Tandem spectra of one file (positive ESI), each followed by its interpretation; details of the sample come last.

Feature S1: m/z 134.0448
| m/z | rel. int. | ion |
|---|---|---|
| 55.019 | 38 |  |
| 59.053 | 16 |  |
| 62.061 | 36 |  |
| 70.066 | 41 |  |
| 72.045 | 52 | C3H6NO+ |
| 74.024 | 82 | C2H4NO2+ |
| 74.061 | 23 |  |
| 79.055 | 113 |  |
| 88.040 | 999 | C3H6NO2+ |
| 88.076 | 91 |  |
| 90.055 | 162 | C3H8NO2+ |
| 98.061 | 18 |  |
| 105.034 | 83 |  |
| 106.065 | 447 |  |
| 107.060 | 30 |  |
| 116.071 | 52 |  |
| 117.074 | 23 |  |
| 121.910 | 17 |  |
Which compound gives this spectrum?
C4H8NO4+; most likely C4H7NO4 as [M+H]+. No structure assigned. Likely class: Carboxylic acids and derivatives. tR 86 s.

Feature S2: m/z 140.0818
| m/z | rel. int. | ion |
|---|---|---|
| 56.050 | 122 | C3H6N+ |
| 68.050 | 83 | C4H6N+ |
| 70.066 | 178 | C4H8N+ |
| 71.061 | 109 | C3H7N2+ |
| 81.045 | 245 | C4H5N2+ |
| 83.061 | 104 | C4H7N2+ |
| 84.045 | 97 | C4H6NO+ |
| 89.019 | 100 |  |
| 94.065 | 97 |  |
| 95.061 | 185 | C5H7N2+ |
| 98.061 | 164 | C5H8NO+ |
| 98.072 | 275 | C4H8N3+ |
| 98.987 | 88 |  |
| 99.055 | 112 | C4H7N2O+ |
| 112.040 | 156 |  |
| 112.076 | 90 |  |
| 116.972 | 97 |  |
| 122.060 | 149 |  |
| 122.071 | 199 | C6H8N3+ |
| 123.055 | 251 | C6H7N2O+ |
| 123.092 | 83 |  |
| 140.082 | 999 | precursor |
Annotation?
The ion is C6H10N3O+. tR 86 s.

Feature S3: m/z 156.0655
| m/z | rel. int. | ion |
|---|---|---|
| 55.055 | 72 | C4H7+ |
| 56.050 | 53 | C3H6N+ |
| 58.066 | 48 | C3H8N+ |
| 70.066 | 708 | C4H8N+ |
| 70.895 | 52 |  |
| 74.024 | 50 | C2H4NO2+ |
| 83.050 | 166 | C5H7O+ |
| 84.045 | 155 | C4H6NO+ |
| 84.081 | 191 | C5H10N+ |
| 87.056 | 88 |  |
| 95.086 | 63 |  |
| 98.060 | 686 | C5H8NO+ |
| 98.097 | 67 |  |
| 98.987 | 60 |  |
| 99.081 | 52 |  |
| 112.076 | 999 | C6H10NO+ |
| 112.112 | 197 |  |
| 115.087 | 64 |  |
| 116.071 | 309 |  |
| 130.086 | 65 |  |
| 132.970 | 105 |  |
| 140.071 | 340 |  |
Identity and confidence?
The ion is C7H10NO3+. tR 90 s.

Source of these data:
Acquired on: Q Exactive Plus
Run type: standard
Material: carnitine standard
Method: positive mode, Q Exactive Plus
Project: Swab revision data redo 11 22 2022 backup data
